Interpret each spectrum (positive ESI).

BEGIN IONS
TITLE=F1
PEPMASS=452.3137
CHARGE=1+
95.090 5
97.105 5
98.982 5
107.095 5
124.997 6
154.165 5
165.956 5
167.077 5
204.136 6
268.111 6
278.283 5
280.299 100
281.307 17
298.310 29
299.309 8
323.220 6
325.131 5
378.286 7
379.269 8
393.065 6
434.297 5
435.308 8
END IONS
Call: Composition C22H47NO6P+; not identified further. RT 7.1 min.
Annotated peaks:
- 278.283 C19H36N+
- 280.299 C19H38N+
- 298.310 C19H40NO+

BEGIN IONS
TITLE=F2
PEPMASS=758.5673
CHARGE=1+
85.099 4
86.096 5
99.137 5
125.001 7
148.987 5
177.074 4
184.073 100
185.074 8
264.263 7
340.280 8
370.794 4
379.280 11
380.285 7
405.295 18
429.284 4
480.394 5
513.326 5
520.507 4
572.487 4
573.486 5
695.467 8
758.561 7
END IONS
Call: [M+H]+ of PC 34:2, C42H80NO8P (rule-based lipid annotation). RT 8.6 min.
Annotated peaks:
- 86.096 C5H12N+
- 184.073 C5H15NO4P+
- 520.507 C34H66NO2+
- 573.486 C37H65O4+
- 758.561 C42H81NO8P+ (precursor)

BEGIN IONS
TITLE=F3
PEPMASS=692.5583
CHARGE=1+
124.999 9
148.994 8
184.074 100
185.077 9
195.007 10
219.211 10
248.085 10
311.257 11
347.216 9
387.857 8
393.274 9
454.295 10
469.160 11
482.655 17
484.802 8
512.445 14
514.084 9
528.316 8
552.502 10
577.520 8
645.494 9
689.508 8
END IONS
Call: Lipid: PC O-30:0 (C38H78NO7P, [M+H]+). RT 9.4 min.
Annotated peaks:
- 124.999 C2H6O4P+
- 184.074 C5H15NO4P+
- 219.211 C16H27+
- 311.257 C19H35O3+
- 393.274 C20H42O5P+
- 454.295 C21H45NO7P+
- 552.502 C34H66NO4+
- 577.520 C37H69O4+

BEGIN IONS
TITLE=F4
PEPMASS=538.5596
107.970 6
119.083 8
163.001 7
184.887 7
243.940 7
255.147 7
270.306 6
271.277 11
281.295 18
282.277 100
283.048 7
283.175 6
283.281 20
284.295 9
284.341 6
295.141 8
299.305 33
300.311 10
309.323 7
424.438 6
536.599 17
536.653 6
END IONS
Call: Unknown. RT 10.5 min.

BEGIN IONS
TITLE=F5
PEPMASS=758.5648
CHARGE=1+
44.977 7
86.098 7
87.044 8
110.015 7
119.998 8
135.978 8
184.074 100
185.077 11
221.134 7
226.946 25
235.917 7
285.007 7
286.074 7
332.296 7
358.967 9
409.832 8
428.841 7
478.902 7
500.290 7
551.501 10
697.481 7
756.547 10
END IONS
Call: Level 3: PC 34:2 | C42H80NO8P | [M+H]+. RT 11.1 min.
Annotated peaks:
- 87.044 C4H7O2+
- 184.074 C5H15NO4P+
- 221.134 C17H17+
- 332.296 C22H38NO+
- 551.501 C35H67O4+

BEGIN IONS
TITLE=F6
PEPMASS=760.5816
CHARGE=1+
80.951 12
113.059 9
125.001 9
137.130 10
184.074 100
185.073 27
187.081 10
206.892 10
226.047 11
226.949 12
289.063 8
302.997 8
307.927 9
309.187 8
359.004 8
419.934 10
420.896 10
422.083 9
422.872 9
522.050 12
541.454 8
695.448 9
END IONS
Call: phosphatidylcholine; PC 34:1; C42H82NO8P; [M+H]+. RT 11.6 min.
Annotated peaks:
- 113.059 C6H9O2+
- 125.001 C2H6O4P+
- 184.074 C5H15NO4P+
- 226.047 C6H13NO6P+

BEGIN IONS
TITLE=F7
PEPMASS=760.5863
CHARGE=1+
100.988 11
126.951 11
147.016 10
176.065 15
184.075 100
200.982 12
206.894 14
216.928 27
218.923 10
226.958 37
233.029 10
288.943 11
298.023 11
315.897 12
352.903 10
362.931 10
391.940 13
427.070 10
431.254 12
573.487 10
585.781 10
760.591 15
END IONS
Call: Level 3: PC 34:1 | C42H82NO8P | [M+H]+. RT 12.4 min.
Annotated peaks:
- 184.075 C12H10NO+
- 200.982 C6H4NO5P+•
- 431.254 C22H40O6P+
- 760.591 C42H83NO8P+ (precursor)

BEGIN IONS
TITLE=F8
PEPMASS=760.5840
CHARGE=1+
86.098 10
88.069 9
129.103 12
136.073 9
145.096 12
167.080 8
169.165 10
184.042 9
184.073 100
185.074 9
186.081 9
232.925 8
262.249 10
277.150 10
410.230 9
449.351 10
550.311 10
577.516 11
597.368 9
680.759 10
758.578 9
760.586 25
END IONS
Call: Lipid: PC 34:1 (C42H82NO8P, [M+H]+). Sum composition; the individual chains are not resolved. RT 13.4 min.
Annotated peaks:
- 184.073 C5H15NO4P+
- 449.351 C27H47NO4+•
- 577.516 C37H69O4+
- 760.586 C42H83NO8P+ (precursor)

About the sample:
Organism: Homo sapiens
Instrument: maXis
Preparation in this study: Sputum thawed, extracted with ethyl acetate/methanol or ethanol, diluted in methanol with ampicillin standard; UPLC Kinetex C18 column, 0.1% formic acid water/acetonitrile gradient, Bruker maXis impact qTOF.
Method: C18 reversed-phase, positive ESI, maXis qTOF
Material: sputum
Dataset: Cross Sectional CF Sputum Samples
Repository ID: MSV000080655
